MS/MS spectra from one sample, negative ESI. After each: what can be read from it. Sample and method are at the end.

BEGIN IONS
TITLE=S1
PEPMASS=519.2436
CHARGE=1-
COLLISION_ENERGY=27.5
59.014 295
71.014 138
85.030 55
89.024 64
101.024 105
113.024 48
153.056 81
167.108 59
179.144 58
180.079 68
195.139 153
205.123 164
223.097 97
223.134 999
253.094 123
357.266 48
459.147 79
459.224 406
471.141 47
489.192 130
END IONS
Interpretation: The ion is C24H39O12-. Confidence 0.98.
Annotated peaks: 59.014 = C2H3O2-; 71.014 = C3H3O2-; 85.030 = C4H5O2-; 89.024 = C3H5O3-; 101.024 = C4H5O3-; 113.024 = C5H5O3-; 153.056 = C8H9O3-; 167.108 = C10H15O2-; 179.144 = C12H19O-; 195.139 = C12H19O2-; 205.123 = C13H17O2-; 223.097 = C12H15O4-; 223.134 = C13H19O3-; 253.094 = C9H17O8-; 357.266 = C20H37O5- (loss of C4H2O7); 459.224 = C22H35O10- (loss of C2H4O2)

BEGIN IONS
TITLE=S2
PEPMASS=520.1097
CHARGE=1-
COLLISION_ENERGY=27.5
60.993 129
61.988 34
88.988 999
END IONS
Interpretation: Formula C23H23NO13 ([M-H]-), rings plus double bonds: 13. No structure assigned.
Annotated peaks: 60.993 = CHO3-; 88.988 = C2HO4-

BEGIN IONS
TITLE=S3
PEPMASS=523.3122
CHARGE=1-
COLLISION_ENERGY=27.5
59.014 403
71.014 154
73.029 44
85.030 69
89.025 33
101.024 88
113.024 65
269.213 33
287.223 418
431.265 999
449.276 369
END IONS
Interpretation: The ion is C25H47O11-. Confidence 0.97.
Annotated peaks: 59.014 = C2H3O2-; 71.014 = C3H3O2-; 73.029 = C3H5O2-; 85.030 = C4H5O2-; 101.024 = C4H5O3-; 113.024 = C5H5O3-; 287.223 = C16H31O4-; 431.265 = C22H39O8- (loss of C3H8O3); 449.276 = C22H41O9- (loss of C3H6O2)

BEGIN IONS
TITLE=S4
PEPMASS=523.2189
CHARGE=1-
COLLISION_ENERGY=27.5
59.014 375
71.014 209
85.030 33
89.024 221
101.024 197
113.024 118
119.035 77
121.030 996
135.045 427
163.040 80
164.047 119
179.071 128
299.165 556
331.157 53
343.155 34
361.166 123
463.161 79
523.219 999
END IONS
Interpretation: The ion is C26H35O11-. Confidence 0.99.
Annotated peaks: 59.014 = C2H3O2-; 71.014 = C3H3O2-; 89.024 = C3H5O3-; 101.024 = C4H5O3-; 113.024 = C5H5O3-; 119.035 = C4H7O4-; 121.030 = C7H5O2-; 135.045 = C8H7O2-; 163.040 = C9H7O3-; 164.047 = C9H8O3-•; 179.071 = C10H11O3-; 299.165 = C19H23O3-; 361.166 = C20H25O6- (loss of C6H10O5); 463.161 = C23H27O10- (loss of C3H8O); 523.219 = C26H35O11- (precursor)

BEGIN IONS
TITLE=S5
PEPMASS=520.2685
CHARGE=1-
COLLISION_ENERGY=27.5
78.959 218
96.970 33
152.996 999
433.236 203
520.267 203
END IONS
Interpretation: Ion C24H43NO9P-, likely [M-H]- of C24H44NO9P; structure open. Confidence 1.00.
Annotated peaks: 78.959 = O3P-; 152.996 = C3H6O5P-; 433.236 = C21H38O7P- (loss of C3H5NO2); 520.267 = C24H43NO9P- (precursor)

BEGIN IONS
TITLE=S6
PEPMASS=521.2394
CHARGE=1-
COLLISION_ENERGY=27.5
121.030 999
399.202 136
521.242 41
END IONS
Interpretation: Ion C27H37O10-, likely [M-H]- of C27H38O10; structure open. Confidence 0.90.
Annotated peaks: 121.030 = C7H5O2-; 399.202 = C20H31O8- (loss of C7H6O2); 521.242 = C27H37O10- (precursor)
Structure candidates for C27H38O10 [M-H]-, most likely first: 0.27 CC1=C2C(O)C(O)C3(C)C(O)CC(O)C(O)(COC(=O)c4ccccc4)C3C(O)C2(C(C)(C)O)CC1O; 0.06 C=C(C)C1(O)CC(C)C2(O)C(C1OC(=O)c1ccccc1)C(O)C(O)(CO)C(O)C1(O)C(O)C(C)CC21; 0.67 none of these

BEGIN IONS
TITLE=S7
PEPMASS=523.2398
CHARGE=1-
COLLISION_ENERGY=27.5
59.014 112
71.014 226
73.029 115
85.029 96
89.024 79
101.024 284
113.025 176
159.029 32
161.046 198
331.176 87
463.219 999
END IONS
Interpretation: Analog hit: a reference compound | CC12CCC(C(OC3OC(COC4OCC(O)(CO)C4O)C(O)C(O)C3O)C1)C(C)(C)O2 | [M+HCOO]- | delta +14.0157 | +CH2. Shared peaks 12, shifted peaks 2. So [M+HCOO]- of C22H38O11. Most simply one more CH2 (methylated form or homolog), position undetermined. The link is tentative.
Annotated peaks: 59.014 = C2H3O2-; 71.014 = C3H3O2-; 73.029 = C3H5O2-; 85.029 = C4H5O2-; 89.024 = C3H5O3-; 101.024 = C4H5O3-; 113.025 = C5H5O3-; 159.029 = C6H7O5-; 161.046 = C6H9O5-; 331.176 = C16H27O7- (loss of C7H12O6); 463.219 = C21H35O11- (loss of C2H4O2)

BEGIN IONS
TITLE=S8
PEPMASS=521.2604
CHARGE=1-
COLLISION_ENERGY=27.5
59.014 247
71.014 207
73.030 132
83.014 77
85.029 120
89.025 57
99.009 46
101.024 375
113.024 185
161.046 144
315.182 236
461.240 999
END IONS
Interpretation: The ion is C24H41O12-. Confidence 1.00.
Annotated peaks: 59.014 = C2H3O2-; 71.014 = C3H3O2-; 73.030 = C3H5O2-; 83.014 = C4H3O2-; 85.029 = C4H5O2-; 89.025 = C3H5O3-; 99.009 = C4H3O3-; 101.024 = C4H5O3-; 113.024 = C5H5O3-; 161.046 = C6H9O5-; 315.182 = C16H27O6-; 461.240 = C22H37O10- (loss of C2H4O2)

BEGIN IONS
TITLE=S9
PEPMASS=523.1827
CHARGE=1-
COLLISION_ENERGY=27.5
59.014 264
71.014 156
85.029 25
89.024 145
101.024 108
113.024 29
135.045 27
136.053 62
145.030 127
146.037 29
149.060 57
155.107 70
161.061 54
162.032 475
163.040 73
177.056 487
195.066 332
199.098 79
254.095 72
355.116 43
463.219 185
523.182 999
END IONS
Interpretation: Ion C25H31O12-, likely [M-H]- of C25H32O12; structure open. Confidence 0.84.
Annotated peaks: 59.014 = C2H3O2-; 71.014 = C3H3O2-; 85.029 = C4H5O2-; 89.024 = C3H5O3-; 101.024 = C4H5O3-; 113.024 = C5H5O3-; 135.045 = C8H7O2-; 136.053 = C8H8O2-•; 145.030 = C9H5O2-; 149.060 = C9H9O2-; 155.107 = C9H15O2-; 161.061 = C10H9O2-; 162.032 = C9H6O3-•; 163.040 = C9H7O3-; 177.056 = C10H9O3-; 195.066 = C10H11O4-; 199.098 = C10H15O4-; 254.095 = C16H14O3-•; 523.182 = C25H31O12- (precursor)

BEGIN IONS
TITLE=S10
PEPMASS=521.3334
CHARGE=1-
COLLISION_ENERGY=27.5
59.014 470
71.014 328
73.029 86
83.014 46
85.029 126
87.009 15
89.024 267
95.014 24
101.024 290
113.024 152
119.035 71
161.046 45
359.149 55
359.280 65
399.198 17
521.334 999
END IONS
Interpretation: Ion C26H49O10-, likely [M-H]- of C26H50O10; structure open. Confidence 0.97.
Annotated peaks: 59.014 = C2H3O2-; 71.014 = C3H3O2-; 73.029 = C3H5O2-; 83.014 = C4H3O2-; 85.029 = C4H5O2-; 89.024 = C3H5O3-; 95.014 = C5H3O2-; 101.024 = C4H5O3-; 113.024 = C5H5O3-; 119.035 = C4H7O4-; 161.046 = C6H9O5-; 359.280 = C20H39O5- (loss of C6H10O5); 521.334 = C26H49O10- (precursor)

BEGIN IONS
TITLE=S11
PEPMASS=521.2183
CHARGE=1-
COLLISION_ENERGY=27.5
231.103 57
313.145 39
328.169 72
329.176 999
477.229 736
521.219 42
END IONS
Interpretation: Ion formula probably C30H33O8-. Confidence 0.51.
Annotated peaks: 231.103 = C14H15O3-; 329.176 = C20H25O4- (loss of C10H8O4); 477.229 = C29H33O6- (loss of CO2); 521.219 = C30H33O8- (precursor)

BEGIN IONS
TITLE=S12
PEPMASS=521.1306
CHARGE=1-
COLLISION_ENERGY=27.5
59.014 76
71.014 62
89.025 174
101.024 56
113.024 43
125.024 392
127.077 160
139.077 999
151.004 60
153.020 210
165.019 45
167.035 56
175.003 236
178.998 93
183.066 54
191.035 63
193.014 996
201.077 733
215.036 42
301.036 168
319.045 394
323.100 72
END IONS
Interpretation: Ion formula probably C24H25O13-. Confidence 0.80.
Annotated peaks: 59.014 = C2H3O2-; 71.014 = C3H3O2-; 89.025 = C3H5O3-; 101.024 = C4H5O3-; 113.024 = C5H5O3-; 125.024 = C6H5O3-; 127.077 = C7H11O2-; 139.077 = C8H11O2-; 153.020 = C7H5O4-; 165.019 = C8H5O4-; 167.035 = C8H7O4-; 183.066 = C9H11O4-; 191.035 = C10H7O4-; 193.014 = C9H5O5-; 201.077 = C9H13O5-; 215.036 = C12H7O4-; 301.036 = C15H9O7-; 319.045 = C15H11O8-; 323.100 = C12H19O10- (loss of C12H6O3)

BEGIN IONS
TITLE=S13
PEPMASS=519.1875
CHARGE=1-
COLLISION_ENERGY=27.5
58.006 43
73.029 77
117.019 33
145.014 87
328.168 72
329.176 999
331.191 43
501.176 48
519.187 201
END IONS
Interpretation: Ion C26H31O11-, likely [M-H]- of C26H32O11; structure open. Confidence 0.72.
Annotated peaks: 73.029 = C3H5O2-; 145.014 = C5H5O5-; 329.176 = C20H25O4- (loss of C6H6O7); 331.191 = C20H27O4- (loss of C6H4O7); 501.176 = C26H29O10- (loss of H2O); 519.187 = C26H31O11- (precursor)

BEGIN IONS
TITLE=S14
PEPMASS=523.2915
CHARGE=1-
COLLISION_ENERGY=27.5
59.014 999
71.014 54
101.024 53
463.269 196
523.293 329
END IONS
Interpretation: Ion formula probably C28H43O9-. Confidence 0.66.
Annotated peaks: 59.014 = C2H3O2-; 71.014 = C3H3O2-; 101.024 = C4H5O3-; 463.269 = C26H39O7- (loss of C2H4O2); 523.293 = C28H43O9- (precursor)

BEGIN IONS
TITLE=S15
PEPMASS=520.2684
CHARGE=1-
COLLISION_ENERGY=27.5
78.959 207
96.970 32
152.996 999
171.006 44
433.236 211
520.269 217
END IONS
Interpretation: Ion C24H43NO9P-, likely [M-H]- of C24H44NO9P; structure open. Class: Glycerophospholipids. Confidence 1.00.
Annotated peaks: 78.959 = O3P-; 152.996 = C3H6O5P-; 171.006 = C3H8O6P-; 433.236 = C21H38O7P- (loss of C3H5NO2); 520.269 = C24H43NO9P- (precursor)

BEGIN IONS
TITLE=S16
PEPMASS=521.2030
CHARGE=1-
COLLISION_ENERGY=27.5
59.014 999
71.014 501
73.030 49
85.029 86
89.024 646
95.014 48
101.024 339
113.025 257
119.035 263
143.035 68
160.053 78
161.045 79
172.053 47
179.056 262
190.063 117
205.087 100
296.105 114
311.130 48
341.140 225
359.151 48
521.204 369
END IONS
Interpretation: The ion is C26H33O11-. Confidence 1.00.
Annotated peaks: 59.014 = C2H3O2-; 71.014 = C3H3O2-; 73.030 = C3H5O2-; 85.029 = C4H5O2-; 89.024 = C3H5O3-; 95.014 = C5H3O2-; 101.024 = C4H5O3-; 113.025 = C5H5O3-; 119.035 = C4H7O4-; 143.035 = C6H7O4-; 161.045 = C6H9O5-; 179.056 = C6H11O6-; 190.063 = C11H10O3-•; 205.087 = C12H13O3-; 296.105 = C18H16O4-•; 311.130 = C19H19O4-; 341.140 = C20H21O5- (loss of C6H12O6); 359.151 = C20H23O6- (loss of C6H10O5); 521.204 = C26H33O11- (precursor)

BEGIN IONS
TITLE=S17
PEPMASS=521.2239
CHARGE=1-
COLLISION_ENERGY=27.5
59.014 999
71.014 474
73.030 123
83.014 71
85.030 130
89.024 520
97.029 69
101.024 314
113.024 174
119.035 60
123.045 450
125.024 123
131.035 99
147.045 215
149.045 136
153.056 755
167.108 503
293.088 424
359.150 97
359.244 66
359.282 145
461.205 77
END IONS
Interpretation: The ion is C23H37O13-. Confidence 0.99.
Annotated peaks: 59.014 = C2H3O2-; 71.014 = C3H3O2-; 73.030 = C3H5O2-; 83.014 = C4H3O2-; 85.030 = C4H5O2-; 89.024 = C3H5O3-; 97.029 = C5H5O2-; 101.024 = C4H5O3-; 113.024 = C5H5O3-; 119.035 = C4H7O4-; 123.045 = C7H7O2-; 125.024 = C6H5O3-; 131.035 = C5H7O4-; 147.045 = C9H7O2-; 149.045 = C5H9O5-; 153.056 = C8H9O3-; 167.108 = C10H15O2-; 293.088 = C11H17O9-; 359.150 = C20H23O6- (loss of C3H14O7); 359.244 = C19H35O6- (loss of C4H2O7); 461.205 = C21H33O11- (loss of C2H4O2)

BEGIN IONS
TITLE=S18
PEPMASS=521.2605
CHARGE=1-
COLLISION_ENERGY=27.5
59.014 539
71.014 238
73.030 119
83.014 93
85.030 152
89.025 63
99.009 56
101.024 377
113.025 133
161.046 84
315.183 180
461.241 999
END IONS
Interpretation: The ion is C24H41O12-. Confidence 1.00.
Annotated peaks: 59.014 = C2H3O2-; 71.014 = C3H3O2-; 73.030 = C3H5O2-; 83.014 = C4H3O2-; 85.030 = C4H5O2-; 89.025 = C3H5O3-; 99.009 = C4H3O3-; 101.024 = C4H5O3-; 113.025 = C5H5O3-; 161.046 = C6H9O5-; 461.241 = C22H37O10- (loss of C2H4O2)

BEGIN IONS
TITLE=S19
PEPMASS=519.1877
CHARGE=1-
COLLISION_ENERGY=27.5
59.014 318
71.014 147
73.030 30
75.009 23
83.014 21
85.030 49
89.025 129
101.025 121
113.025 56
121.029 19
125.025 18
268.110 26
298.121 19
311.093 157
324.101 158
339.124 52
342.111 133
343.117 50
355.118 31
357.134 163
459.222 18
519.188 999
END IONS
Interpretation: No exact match. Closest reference: Isolariciresinol 9'-O-glucoside, COc1cc(C2c3cc(O)c(OC)cc3CC(CO)C2COC2OC(CO)C(O)C(O)C2O)ccc1O ([M-H]- 521.2028), shifted by -2.0157 (-H2). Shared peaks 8, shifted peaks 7. Likely C26H32O11, observed as [M-H]-. The link is tentative.
Annotated peaks: 59.014 = C2H3O2-; 71.014 = C3H3O2-; 73.030 = C3H5O2-; 83.014 = C4H3O2-; 85.030 = C4H5O2-; 89.025 = C3H5O3-; 101.025 = C4H5O3-; 113.025 = C5H5O3-; 121.029 = C7H5O2-; 311.093 = C18H15O5-; 324.101 = C19H16O5-•; 339.124 = C20H19O5- (loss of C6H12O6); 342.111 = C19H18O6-•; 357.134 = C20H21O6- (loss of C6H10O5); 519.188 = C26H31O11- (precursor)

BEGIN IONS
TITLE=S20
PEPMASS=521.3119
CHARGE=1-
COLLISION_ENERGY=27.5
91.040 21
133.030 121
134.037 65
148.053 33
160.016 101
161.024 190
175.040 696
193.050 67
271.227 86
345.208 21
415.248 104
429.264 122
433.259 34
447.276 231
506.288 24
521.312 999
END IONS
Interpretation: The ion is C29H45O8-. Confidence 1.00.
Annotated peaks: 133.030 = C8H5O2-; 161.024 = C9H5O3-; 175.040 = C10H7O3-; 193.050 = C10H9O4-; 271.227 = C16H31O3-; 429.264 = C26H37O5- (loss of C3H8O3); 433.259 = C25H37O6- (loss of C4H8O2); 447.276 = C26H39O6- (loss of C3H6O2); 521.312 = C29H45O8- (precursor)

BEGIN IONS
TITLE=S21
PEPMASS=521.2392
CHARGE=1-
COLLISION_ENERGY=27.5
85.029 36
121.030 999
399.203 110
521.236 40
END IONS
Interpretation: Ion C27H37O10-, likely [M-H]- of C27H38O10; structure open. Confidence 0.94.
Annotated peaks: 121.030 = C7H5O2-; 399.203 = C20H31O8- (loss of C7H6O2); 521.236 = C27H37O10- (precursor)
Structure candidates for C27H38O10 [M-H]-, most likely first: 0.32 CC1=C2C(O)C(O)C3(C)C(O)CC(O)C(O)(COC(=O)c4ccccc4)C3C(O)C2(C(C)(C)O)CC1O; 0.05 C=C(C)C1(O)CC(C)C2(O)C(C1OC(=O)c1ccccc1)C(O)C(O)(CO)C(O)C1(O)C(O)C(C)CC21; 0.63 none of these

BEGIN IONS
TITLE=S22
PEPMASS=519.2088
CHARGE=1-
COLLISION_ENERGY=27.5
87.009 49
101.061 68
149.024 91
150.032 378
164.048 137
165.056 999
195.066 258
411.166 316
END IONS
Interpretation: The ion is best explained as C23H35O13-.
Annotated peaks: 87.009 = C3H3O3-; 101.061 = C5H9O2-; 149.024 = C8H5O3-; 150.032 = C8H6O3-•; 164.048 = C9H8O3-•; 165.056 = C9H9O3-; 195.066 = C10H11O4-; 411.166 = C20H27O9- (loss of C3H8O4)

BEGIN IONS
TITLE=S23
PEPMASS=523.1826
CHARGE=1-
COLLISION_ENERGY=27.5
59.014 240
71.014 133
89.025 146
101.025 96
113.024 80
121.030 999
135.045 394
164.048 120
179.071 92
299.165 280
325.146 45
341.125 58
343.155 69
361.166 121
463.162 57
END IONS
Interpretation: The ion is C25H31O12-. Confidence 0.95.
Annotated peaks: 59.014 = C2H3O2-; 71.014 = C3H3O2-; 89.025 = C3H5O3-; 101.025 = C4H5O3-; 113.024 = C5H5O3-; 121.030 = C7H5O2-; 135.045 = C8H7O2-; 164.048 = C9H8O3-•; 179.071 = C10H11O3-; 299.165 = C19H23O3-; 341.125 = C16H21O8- (loss of C9H10O4); 343.155 = C20H23O5- (loss of C5H8O7); 361.166 = C20H25O6- (loss of C5H6O6); 463.162 = C23H27O10- (loss of C2H4O2)

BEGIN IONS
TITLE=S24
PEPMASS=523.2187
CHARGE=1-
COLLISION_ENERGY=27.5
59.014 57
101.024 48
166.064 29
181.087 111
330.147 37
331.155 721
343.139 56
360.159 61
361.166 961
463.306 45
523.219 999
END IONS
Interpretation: Ion C26H35O11-, likely [M-H]- of C26H36O11; structure open. Confidence 1.00.
Annotated peaks: 59.014 = C2H3O2-; 101.024 = C4H5O3-; 181.087 = C10H13O3-; 331.155 = C19H23O5- (loss of C7H12O6); 343.139 = C16H23O8- (loss of C10H12O3); 361.166 = C20H25O6- (loss of C6H10O5); 523.219 = C26H35O11- (precursor)

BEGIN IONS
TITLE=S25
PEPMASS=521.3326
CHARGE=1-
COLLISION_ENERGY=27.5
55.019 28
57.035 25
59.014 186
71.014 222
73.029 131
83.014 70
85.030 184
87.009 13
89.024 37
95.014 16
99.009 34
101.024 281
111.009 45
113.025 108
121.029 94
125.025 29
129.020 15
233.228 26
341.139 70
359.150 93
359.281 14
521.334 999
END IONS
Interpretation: Ion C26H49O10-, likely [M-H]- of C26H50O10; structure open. Confidence 0.94.
Annotated peaks: 55.019 = C3H3O-; 57.035 = C3H5O-; 59.014 = C2H3O2-; 71.014 = C3H3O2-; 73.029 = C3H5O2-; 83.014 = C4H3O2-; 85.030 = C4H5O2-; 87.009 = C3H3O3-; 89.024 = C3H5O3-; 95.014 = C5H3O2-; 99.009 = C4H3O3-; 101.024 = C4H5O3-; 111.009 = C5H3O3-; 113.025 = C5H5O3-; 121.029 = C7H5O2-; 125.025 = C6H5O3-; 129.020 = C5H5O4-; 233.228 = C17H29-; 359.281 = C20H39O5- (loss of C6H10O5); 521.334 = C26H49O10- (precursor)

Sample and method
Species named by the depositors: Taxus wallichiana var. chinensis
Acquired on: Q Exactive
Project: Reference metabolome of Taxus wallichiana var. chinensis, several tissues, redundant spectra removed
